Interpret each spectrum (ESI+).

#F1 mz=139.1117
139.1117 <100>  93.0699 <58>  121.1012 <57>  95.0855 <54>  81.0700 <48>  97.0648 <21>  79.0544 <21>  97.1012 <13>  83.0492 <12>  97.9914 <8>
Ion formula C9H15O+; adduct and structure open. Retention time: 521 s.
Assigned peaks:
79.0544 C6H7+ (loss of C3H8O)
81.0700 C6H9+ (loss of C3H6O)
83.0492 C5H7O+ (loss of C4H8)
93.0699 C7H9+ (loss of C2H6O)
95.0855 C7H11+ (loss of C2H4O)
97.0648 C6H9O+ (loss of C3H6)
97.1012 C7H13+ (loss of C2H2O)
121.1012 C9H13+ (loss of H2O)
139.1117 C9H15O+ (precursor)

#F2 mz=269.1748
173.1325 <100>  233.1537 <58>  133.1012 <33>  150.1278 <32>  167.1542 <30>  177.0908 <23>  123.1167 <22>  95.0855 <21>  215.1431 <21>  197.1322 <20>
Likely formula C15H24O4 ([M+H]+, ion C15H25O4+). Retention time: 527 s.
Assigned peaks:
95.0855 C7H11+
123.1167 C9H15+
133.1012 C10H13+
173.1325 C13H17+ (loss of C2H8O4)
197.1322 C15H17+ (loss of H8O4)
215.1431 C15H19O+ (loss of 3 H2O)
233.1537 C15H21O2+ (loss of 2 H2O)

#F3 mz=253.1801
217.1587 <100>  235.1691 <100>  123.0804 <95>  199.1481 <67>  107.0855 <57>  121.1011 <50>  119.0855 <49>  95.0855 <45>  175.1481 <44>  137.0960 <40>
Likely formula C15H24O3 ([M+H]+, ion C15H25O3+). Retention time: 531 s.
Assigned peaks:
95.0855 C7H11+
107.0855 C8H11+
119.0855 C9H11+
121.1011 C9H13+
123.0804 C8H11O+
137.0960 C9H13O+
175.1481 C13H19+ (loss of C2H6O3)
199.1481 C15H19+ (loss of 3 H2O)
217.1587 C15H21O+ (loss of 2 H2O)
235.1691 C15H23O2+ (loss of H2O)

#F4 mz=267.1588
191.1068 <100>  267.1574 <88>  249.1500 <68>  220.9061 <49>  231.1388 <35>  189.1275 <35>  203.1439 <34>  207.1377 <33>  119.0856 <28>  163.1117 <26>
Ion formula C15H23O4+; adduct and structure open. Retention time: 536 s.
Assigned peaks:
119.0856 C9H11+
163.1117 C11H15O+
189.1275 C13H17O+ (loss of C2H6O3)
191.1068 C12H15O2+ (loss of C3H8O2)
203.1439 C14H19O+ (loss of CH2O2 + H2O)
207.1377 C13H19O2+ (loss of C2H4O2)
231.1388 C15H19O2+ (loss of 2 H2O)
267.1574 C15H23O4+ (precursor)

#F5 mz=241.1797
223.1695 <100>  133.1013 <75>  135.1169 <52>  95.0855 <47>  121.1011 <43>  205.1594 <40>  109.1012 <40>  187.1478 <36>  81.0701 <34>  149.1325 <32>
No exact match. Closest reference: FA 18:2;O3 ([M+H-H2O]+ 311.2217), shifted by -70.0419 (-C4H6O). 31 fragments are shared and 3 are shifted. Ion formula C14H25O3+. Treat the relationship as a lead only. Retention time: 537 s.
Assigned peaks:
81.0701 C6H9+
95.0855 C7H11+
109.1012 C8H13+
121.1011 C9H13+
135.1169 C10H15+
149.1325 C11H17+ (loss of C3H8O3)
187.1478 C14H19+ (loss of 3 H2O)
205.1594 C14H21O+ (loss of 2 H2O)
223.1695 C14H23O2+ (loss of H2O)

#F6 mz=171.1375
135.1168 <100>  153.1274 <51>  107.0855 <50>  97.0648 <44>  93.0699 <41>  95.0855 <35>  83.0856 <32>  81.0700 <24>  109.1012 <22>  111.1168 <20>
Likely formula C10H18O2 ([M+H]+, ion C10H19O2+). Retention time: 539 s.
Structure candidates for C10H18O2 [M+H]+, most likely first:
3-propan-2-ylheptane-2,6-dione, CC(=O)CCC(C(C)=O)C(C)C, p=0.21
delta-Decalactone, CCCCCC1CCCC(=O)O1, p=0.08
decane-2,9-dione, CC(=O)CCCCCCC(C)=O, p=0.04
something else, p=0.67
Assigned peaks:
81.0700 C6H9+ (loss of C4H10O2)
83.0856 C6H11+ (loss of C4H8O2)
93.0699 C7H9+ (loss of C3H10O2)
95.0855 C7H11+ (loss of C3H8O2)
97.0648 C6H9O+ (loss of C4H10O)
107.0855 C8H11+ (loss of C2H8O2)
109.1012 C8H13+ (loss of C2H6O2)
111.1168 C8H15+ (loss of C2H4O2)
135.1168 C10H15+ (loss of 2 H2O)
153.1274 C10H17O+ (loss of H2O)

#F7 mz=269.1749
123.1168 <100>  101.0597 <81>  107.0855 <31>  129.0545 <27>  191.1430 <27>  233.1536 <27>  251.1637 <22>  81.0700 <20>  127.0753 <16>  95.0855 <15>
Ion formula C15H25O4+; adduct and structure open. Retention time: 541 s.
Assigned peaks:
81.0700 C6H9+
95.0855 C7H11+
101.0597 C5H9O2+
107.0855 C8H11+
123.1168 C9H15+
127.0753 C7H11O2+
129.0545 C6H9O3+
191.1430 C13H19O+ (loss of C2H6O3)
233.1536 C15H21O2+ (loss of 2 H2O)
251.1637 C15H23O3+ (loss of H2O)

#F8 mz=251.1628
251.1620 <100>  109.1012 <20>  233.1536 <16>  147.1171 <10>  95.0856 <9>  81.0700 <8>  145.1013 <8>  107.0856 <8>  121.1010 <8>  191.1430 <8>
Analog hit: parthenolide | C=C1C(=O)OC2C1CCC(C)=CCCC1(C)OC21 | [M+H]+ | delta +2.0157 | +H2. (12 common, 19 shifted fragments) That gives C15H22O3 ([M+H]+). Treat the relationship as a lead only. Co-elutes with F7, which gives this ion as a fragment: possibly formed in the source. Retention time: 543 s.
Assigned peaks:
81.0700 C6H9+
95.0856 C7H11+
107.0856 C8H11+
109.1012 C8H13+
121.1010 C9H13+
145.1013 C11H13+
147.1171 C11H15+
191.1430 C13H19O+ (loss of C2H4O2)
233.1536 C15H21O2+ (loss of H2O)
251.1620 C15H23O3+ (precursor)

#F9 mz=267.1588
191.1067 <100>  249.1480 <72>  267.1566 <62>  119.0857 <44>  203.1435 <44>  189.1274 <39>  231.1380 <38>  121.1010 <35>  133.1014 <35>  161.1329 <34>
No confident match or formula. Retention time: 546 s.

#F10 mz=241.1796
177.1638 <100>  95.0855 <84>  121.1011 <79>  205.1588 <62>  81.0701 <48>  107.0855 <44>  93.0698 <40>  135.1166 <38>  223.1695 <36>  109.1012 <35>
Likely formula C14H24O3 ([M+H]+, ion C14H25O3+). Retention time: 548 s.
Assigned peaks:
81.0701 C6H9+
93.0698 C7H9+
95.0855 C7H11+
107.0855 C8H11+
109.1012 C8H13+
121.1011 C9H13+
135.1166 C10H15+
177.1638 C13H21+ (loss of CH2O2 + H2O)
205.1588 C14H21O+ (loss of 2 H2O)
223.1695 C14H23O2+ (loss of H2O)

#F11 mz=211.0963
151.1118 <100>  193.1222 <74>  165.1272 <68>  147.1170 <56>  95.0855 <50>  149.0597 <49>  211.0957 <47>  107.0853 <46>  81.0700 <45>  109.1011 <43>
Likely formula C11H14O4 ([M+H]+, ion C11H15O4+). Retention time: 549 s.
Assigned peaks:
81.0700 C6H9+
95.0855 C7H11+
107.0853 C8H11+
109.1011 C8H13+
149.0597 C9H9O2+ (loss of C2H6O2)
211.0957 C11H15O4+ (precursor)

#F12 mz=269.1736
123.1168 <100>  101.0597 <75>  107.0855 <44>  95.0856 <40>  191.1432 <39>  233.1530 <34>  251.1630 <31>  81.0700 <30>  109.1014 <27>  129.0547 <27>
Ion formula C15H25O4+; adduct and structure open. Retention time: 552 s.
Assigned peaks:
81.0700 C6H9+
95.0856 C7H11+
101.0597 C5H9O2+
107.0855 C8H11+
109.1014 C8H13+
123.1168 C9H15+
129.0547 C6H9O3+
191.1432 C13H19O+ (loss of C2H6O3)
233.1530 C15H21O2+ (loss of 2 H2O)
251.1630 C15H23O3+ (loss of H2O)

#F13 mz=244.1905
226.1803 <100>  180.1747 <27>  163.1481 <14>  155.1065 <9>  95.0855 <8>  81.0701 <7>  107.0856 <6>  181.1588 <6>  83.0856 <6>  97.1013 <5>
Likely formula C13H25NO3 ([M+H]+, ion C13H26NO3+). Likely class: Fatty Acyls. Retention time: 553 s.
Structure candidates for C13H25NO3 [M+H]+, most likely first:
13-amino-13-oxotridecanoic acid, NC(=O)CCCCCCCCCCCC(=O)O (in silico), p=0.21
something else, p=0.79
Assigned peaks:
81.0701 C6H9+
83.0856 C6H11+
95.0855 C7H11+
97.1013 C7H13+
107.0856 C8H11+
155.1065 C9H15O2+ (loss of C4H11NO)
163.1481 C12H19+ (loss of CH7NO3)
180.1747 C12H22N+ (loss of CH2O2 + H2O)
181.1588 C12H21O+ (loss of CH5NO2)
226.1803 C13H24NO2+ (loss of H2O)

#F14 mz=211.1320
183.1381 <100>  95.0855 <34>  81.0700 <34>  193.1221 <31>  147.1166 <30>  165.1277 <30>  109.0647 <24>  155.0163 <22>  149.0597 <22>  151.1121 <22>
Ion formula C12H19O3+; adduct and structure open. Retention time: 558 s.
Assigned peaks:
81.0700 C6H9+
95.0855 C7H11+
109.0647 C7H9O+
147.1166 C11H15+ (loss of CH2O2 + H2O)
149.0597 C9H9O2+ (loss of C3H10O)
151.1121 C10H15O+ (loss of C2H4O2)
165.1277 C11H17O+ (loss of CH2O2)
183.1381 C11H19O2+ (loss of CO)
193.1221 C12H17O2+ (loss of H2O)

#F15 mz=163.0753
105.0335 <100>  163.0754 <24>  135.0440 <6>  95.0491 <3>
Ion formula C10H11O2+; adduct and structure open. Retention time: 559 s.
Assigned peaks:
105.0335 C7H5O+ (loss of C3H6O)
135.0440 C8H7O2+ (loss of C2H4)
163.0754 C10H11O2+ (precursor)

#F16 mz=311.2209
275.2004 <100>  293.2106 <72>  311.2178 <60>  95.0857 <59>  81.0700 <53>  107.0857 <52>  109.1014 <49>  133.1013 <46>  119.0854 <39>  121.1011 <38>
Ion formula C18H31O4+; adduct and structure open. Retention time: 562 s.
Assigned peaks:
81.0700 C6H9+
95.0857 C7H11+
107.0857 C8H11+
109.1014 C8H13+
119.0854 C9H11+
121.1011 C9H13+
133.1013 C10H13+
275.2004 C18H27O2+ (loss of 2 H2O)
293.2106 C18H29O3+ (loss of H2O)

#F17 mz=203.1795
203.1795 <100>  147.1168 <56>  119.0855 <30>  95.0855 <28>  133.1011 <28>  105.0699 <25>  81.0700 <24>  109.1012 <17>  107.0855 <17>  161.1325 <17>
Ion formula C15H23+; adduct and structure open. Retention time: 564 s.
Assigned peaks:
81.0700 C6H9+
95.0855 C7H11+
105.0699 C8H9+ (loss of C7H14)
107.0855 C8H11+ (loss of C7H12)
109.1012 C8H13+ (loss of C7H10)
119.0855 C9H11+ (loss of C6H12)
133.1011 C10H13+ (loss of C5H10)
147.1168 C11H15+ (loss of C4H8)
161.1325 C12H17+ (loss of C3H6)
203.1795 C15H23+ (precursor)

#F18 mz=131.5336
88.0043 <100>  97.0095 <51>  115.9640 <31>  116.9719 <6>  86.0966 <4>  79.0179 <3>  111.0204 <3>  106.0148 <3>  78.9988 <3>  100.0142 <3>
Not annotated. Retention time: 571 s.

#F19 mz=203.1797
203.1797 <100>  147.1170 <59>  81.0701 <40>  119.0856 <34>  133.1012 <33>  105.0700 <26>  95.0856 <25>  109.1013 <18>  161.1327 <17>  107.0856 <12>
Ion formula C15H23+; adduct and structure open. Retention time: 574 s.
Assigned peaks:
81.0701 C6H9+
95.0856 C7H11+
105.0700 C8H9+ (loss of C7H14)
107.0856 C8H11+ (loss of C7H12)
109.1013 C8H13+ (loss of C7H10)
119.0856 C9H11+ (loss of C6H12)
133.1012 C10H13+ (loss of C5H10)
147.1170 C11H15+ (loss of C4H8)
161.1327 C12H17+ (loss of C3H6)
203.1797 C15H23+ (precursor)

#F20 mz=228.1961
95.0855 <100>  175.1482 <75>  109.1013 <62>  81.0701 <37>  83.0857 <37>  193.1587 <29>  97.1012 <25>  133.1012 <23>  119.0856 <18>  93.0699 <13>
Ion formula C13H26NO2+; adduct and structure open. Likely class: Fatty Acyls. Retention time: 576 s.
Assigned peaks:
81.0701 C6H9+
83.0857 C6H11+
93.0699 C7H9+
95.0855 C7H11+
97.1012 C7H13+
109.1013 C8H13+
119.0856 C9H11+
133.1012 C10H13+ (loss of C3H13NO2)
175.1482 C13H19+ (loss of 2 H2O + NH3)
193.1587 C13H21O+ (loss of H2O + NH3)

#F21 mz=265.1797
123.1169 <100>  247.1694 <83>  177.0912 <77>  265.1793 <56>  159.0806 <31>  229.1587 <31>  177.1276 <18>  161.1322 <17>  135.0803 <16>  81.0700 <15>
Ion formula C16H25O3+; adduct and structure open. Retention time: 581 s.
Assigned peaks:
81.0700 C6H9+
123.1169 C9H15+
135.0803 C9H11O+
161.1322 C12H17+
177.0912 C11H13O2+ (loss of C5H12O)
177.1276 C12H17O+ (loss of C4H8O2)
229.1587 C16H21O+ (loss of 2 H2O)
247.1694 C16H23O2+ (loss of H2O)
265.1793 C16H25O3+ (precursor)

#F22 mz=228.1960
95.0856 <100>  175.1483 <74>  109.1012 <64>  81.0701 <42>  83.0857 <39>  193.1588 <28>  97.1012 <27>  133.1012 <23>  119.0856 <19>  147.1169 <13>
Ion formula C13H26NO2+; adduct and structure open. Likely class: Fatty Acyls. Retention time: 582 s.
Assigned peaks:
81.0701 C6H9+
83.0857 C6H11+
95.0856 C7H11+
97.1012 C7H13+
109.1012 C8H13+
119.0856 C9H11+
133.1012 C10H13+ (loss of C3H13NO2)
147.1169 C11H15+ (loss of C2H11NO2)
175.1483 C13H19+ (loss of 2 H2O + NH3)
193.1588 C13H21O+ (loss of H2O + NH3)

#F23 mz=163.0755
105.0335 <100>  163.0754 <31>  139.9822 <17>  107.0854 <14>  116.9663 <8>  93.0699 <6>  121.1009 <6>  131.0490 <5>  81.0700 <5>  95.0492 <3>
Ion formula C10H11O2+; adduct and structure open. Retention time: 586 s.
Structure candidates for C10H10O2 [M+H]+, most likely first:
Allyl benzoate, C=CCOC(=O)c1ccccc1, p=0.48
Benzoylacetone, CC(=O)CC(=O)c1ccccc1, p=0.17
something else, p=0.35
Assigned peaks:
81.0700 C6H9+ (loss of C4H2O2)
93.0699 C7H9+ (loss of C3H2O2)
105.0335 C7H5O+ (loss of C3H6O)
107.0854 C8H11+ (loss of C2O2)
131.0490 C9H7O+ (loss of CH4O)
163.0754 C10H11O2+ (precursor)

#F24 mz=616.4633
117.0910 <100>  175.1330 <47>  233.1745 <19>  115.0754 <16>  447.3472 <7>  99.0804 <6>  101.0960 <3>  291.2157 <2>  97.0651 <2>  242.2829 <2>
[M+NH4]+ of C30H62O11: PPG (10), CC(O)COC(C)COC(C)COC(C)COC(C)COC(C)COC(C)COC(C)COC(C)COC(C)CO, or an isomer much like it. Likely class: Organooxygen compounds. Retention time: 591 s.
Structure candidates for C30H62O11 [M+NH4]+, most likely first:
PPG (10), CC(O)COC(C)COC(C)COC(C)COC(C)COC(C)COC(C)COC(C)COC(C)COC(C)CO, p=0.48
CC(O)COC(C)COC(C)COC(C)COC(C)COCC(C)OCC(C)OCC(C)OCC(C)OCC(C)O, p=0.10
something else, p=0.42
Assigned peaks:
99.0804 C6H11O+
115.0754 C6H11O2+
117.0910 C6H13O2+
175.1330 C9H19O3+
233.1745 C12H25O4+

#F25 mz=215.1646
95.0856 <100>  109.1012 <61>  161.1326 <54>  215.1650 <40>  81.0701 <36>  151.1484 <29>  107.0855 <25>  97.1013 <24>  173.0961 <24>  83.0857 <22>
Likely formula C12H22O3 ([M+H]+, ion C12H23O3+). Retention time: 591 s.
Assigned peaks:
81.0701 C6H9+
83.0857 C6H11+
95.0856 C7H11+
97.1013 C7H13+
107.0855 C8H11+
109.1012 C8H13+
151.1484 C11H19+ (loss of CH2O2 + H2O)
161.1326 C12H17+ (loss of 3 H2O)
215.1650 C12H23O3+ (precursor)

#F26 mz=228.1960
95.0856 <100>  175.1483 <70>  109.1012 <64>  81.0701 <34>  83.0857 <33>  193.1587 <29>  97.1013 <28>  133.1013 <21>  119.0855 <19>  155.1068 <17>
Ion formula C13H26NO2+; adduct and structure open. Likely class: Fatty Acyls. Retention time: 593 s.
Assigned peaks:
81.0701 C6H9+
83.0857 C6H11+
95.0856 C7H11+
97.1013 C7H13+
109.1012 C8H13+
119.0855 C9H11+
133.1013 C10H13+ (loss of C3H13NO2)
155.1068 C9H15O2+ (loss of C4H11N)
175.1483 C13H19+ (loss of 2 H2O + NH3)
193.1587 C13H21O+ (loss of H2O + NH3)

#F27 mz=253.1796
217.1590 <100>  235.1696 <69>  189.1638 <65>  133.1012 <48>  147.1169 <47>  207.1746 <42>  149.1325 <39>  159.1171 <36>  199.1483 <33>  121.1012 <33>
Likely formula C15H24O3 ([M+H]+, ion C15H25O3+). Retention time: 596 s.
Assigned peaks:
121.1012 C9H13+
133.1012 C10H13+
147.1169 C11H15+
149.1325 C11H17+
159.1171 C12H15+ (loss of C3H10O3)
189.1638 C14H21+ (loss of CH2O2 + H2O)
199.1483 C15H19+ (loss of 3 H2O)
207.1746 C14H23O+ (loss of CH2O2)
217.1590 C15H21O+ (loss of 2 H2O)
235.1696 C15H23O2+ (loss of H2O)

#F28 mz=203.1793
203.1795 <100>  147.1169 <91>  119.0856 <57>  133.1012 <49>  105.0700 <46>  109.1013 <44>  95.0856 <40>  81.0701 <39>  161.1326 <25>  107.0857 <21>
Ion formula C15H23+; adduct and structure open. Retention time: 600 s.
Assigned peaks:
81.0701 C6H9+
95.0856 C7H11+
105.0700 C8H9+ (loss of C7H14)
107.0857 C8H11+ (loss of C7H12)
109.1013 C8H13+ (loss of C7H10)
119.0856 C9H11+ (loss of C6H12)
133.1012 C10H13+ (loss of C5H10)
147.1169 C11H15+ (loss of C4H8)
161.1326 C12H17+ (loss of C3H6)
203.1795 C15H23+ (precursor)

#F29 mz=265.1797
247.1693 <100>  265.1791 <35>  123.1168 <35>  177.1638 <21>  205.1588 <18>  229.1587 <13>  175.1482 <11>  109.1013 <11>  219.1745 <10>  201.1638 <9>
Ion formula C16H25O3+; adduct and structure open. Retention time: 602 s.
Assigned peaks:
109.1013 C8H13+
123.1168 C9H15+
175.1482 C13H19+ (loss of C3H6O3)
177.1638 C13H21+ (loss of C3H4O3)
201.1638 C15H21+ (loss of CH2O2 + H2O)
205.1588 C14H21O+ (loss of C2H4O2)
219.1745 C15H23O+ (loss of CH2O2)
229.1587 C16H21O+ (loss of 2 H2O)
247.1693 C16H23O2+ (loss of H2O)
265.1791 C16H25O3+ (precursor)

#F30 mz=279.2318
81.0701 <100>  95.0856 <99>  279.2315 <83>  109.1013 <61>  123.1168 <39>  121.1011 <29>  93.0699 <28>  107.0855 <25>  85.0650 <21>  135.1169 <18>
Ion formula C18H31O2+; adduct and structure open. Likely class: Fatty Acyls. Retention time: 603 s.
Assigned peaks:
81.0701 C6H9+
85.0650 C5H9O+
93.0699 C7H9+
95.0856 C7H11+
107.0855 C8H11+
109.1013 C8H13+
121.1011 C9H13+
123.1168 C9H15+
135.1169 C10H15+
279.2315 C18H31O2+ (precursor)

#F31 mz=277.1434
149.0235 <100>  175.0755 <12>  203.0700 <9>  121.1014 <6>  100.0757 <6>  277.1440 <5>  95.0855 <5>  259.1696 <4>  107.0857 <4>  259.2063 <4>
Ion formula C16H21O4+; adduct and structure open. Retention time: 617 s.
Assigned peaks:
95.0855 C7H11+
121.1014 C9H13+
149.0235 C8H5O3+
175.0755 C11H11O2+
203.0700 C12H11O3+ (loss of C4H10O)
277.1440 C16H21O4+ (precursor)

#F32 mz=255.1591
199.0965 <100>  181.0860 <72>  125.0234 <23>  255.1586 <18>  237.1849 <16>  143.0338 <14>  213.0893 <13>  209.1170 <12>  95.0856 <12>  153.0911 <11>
Ion formula C14H23O4+; adduct and structure open. Retention time: 617 s.
Assigned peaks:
95.0856 C7H11+
125.0234 C6H5O3+
143.0338 C6H7O4+
153.0911 C9H13O2+
181.0860 C10H13O3+ (loss of C4H10O)
199.0965 C10H15O4+ (loss of C4H8)
209.1170 C12H17O3+ (loss of C2H6O)
255.1586 C14H23O4+ (precursor)

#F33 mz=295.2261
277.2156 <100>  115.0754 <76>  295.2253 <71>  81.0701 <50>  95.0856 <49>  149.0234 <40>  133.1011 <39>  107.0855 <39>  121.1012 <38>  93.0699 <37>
Ion formula C18H31O3+; adduct and structure open. Retention time: 620 s.
Assigned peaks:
81.0701 C6H9+
93.0699 C7H9+
95.0856 C7H11+
107.0855 C8H11+
115.0754 C6H11O2+
121.1012 C9H13+
133.1011 C10H13+
277.2156 C18H29O2+ (loss of H2O)
295.2253 C18H31O3+ (precursor)

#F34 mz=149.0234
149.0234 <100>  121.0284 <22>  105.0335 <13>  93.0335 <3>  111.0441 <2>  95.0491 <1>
Ion formula C8H5O3+; adduct and structure open. Retention time: 622 s.
Assigned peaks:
93.0335 C6H5O+ (loss of C2O2)
105.0335 C7H5O+ (loss of CO2)
121.0284 C7H5O2+ (loss of CO)
149.0234 C8H5O3+ (precursor)

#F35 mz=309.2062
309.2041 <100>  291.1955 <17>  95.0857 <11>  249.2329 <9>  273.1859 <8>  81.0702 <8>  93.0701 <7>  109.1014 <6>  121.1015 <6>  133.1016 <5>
Ion formula C18H29O4+; adduct and structure open. Retention time: 624 s.
Assigned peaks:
81.0702 C6H9+
93.0701 C7H9+
95.0857 C7H11+
109.1014 C8H13+
121.1015 C9H13+
133.1016 C10H13+
273.1859 C18H25O2+ (loss of 2 H2O)
291.1955 C18H27O3+ (loss of H2O)
309.2041 C18H29O4+ (precursor)

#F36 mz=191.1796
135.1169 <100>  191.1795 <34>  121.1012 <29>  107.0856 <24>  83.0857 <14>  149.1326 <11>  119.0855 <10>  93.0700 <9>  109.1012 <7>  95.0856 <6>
Ion formula C14H23+; adduct and structure open. Retention time: 624 s.
Assigned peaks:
83.0857 C6H11+
93.0700 C7H9+ (loss of C7H14)
95.0856 C7H11+ (loss of C7H12)
107.0856 C8H11+ (loss of C6H12)
109.1012 C8H13+ (loss of C6H10)
119.0855 C9H11+ (loss of C5H12)
121.1012 C9H13+ (loss of C5H10)
135.1169 C10H15+ (loss of C4H8)
149.1326 C11H17+ (loss of C3H6)
191.1795 C14H23+ (precursor)

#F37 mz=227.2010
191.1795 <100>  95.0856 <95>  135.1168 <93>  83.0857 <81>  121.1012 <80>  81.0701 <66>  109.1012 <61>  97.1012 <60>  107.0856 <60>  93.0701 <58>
Likely formula C14H26O2 ([M+H]+, ion C14H27O2+). Retention time: 633 s.
Structure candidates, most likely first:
delta-Tetradecalactone, CCCCCCCCCC1CCCC(=O)O1 as [M+H]+, p=0.25
gamma-Tetradecalactone, CCCCCCCCCCC1CCC(=O)O1 as [M+H]+, p=0.07
hydroxytetradecanoate, CCCCCCCCCCCC(O)CC(=O)O as [M+H-H2O]+, p=0.06
something else, p=0.62
Assigned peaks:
81.0701 C6H9+
83.0857 C6H11+
93.0701 C7H9+
95.0856 C7H11+
97.1012 C7H13+
107.0856 C8H11+
109.1012 C8H13+
121.1012 C9H13+
191.1795 C14H23+ (loss of 2 H2O)

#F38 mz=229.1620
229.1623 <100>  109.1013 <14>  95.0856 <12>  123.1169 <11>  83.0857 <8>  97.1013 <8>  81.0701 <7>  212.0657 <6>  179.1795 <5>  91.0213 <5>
Likely formula C13H24OS ([M+H]+, ion C13H25OS+). Retention time: 635 s.
Assigned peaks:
81.0701 C6H9+
83.0857 C6H11+
91.0213 C3H7OS+
95.0856 C7H11+
97.1013 C7H13+
109.1013 C8H13+
123.1169 C9H15+
179.1795 C13H23+ (loss of H2OS)
229.1623 C13H25OS+ (precursor)
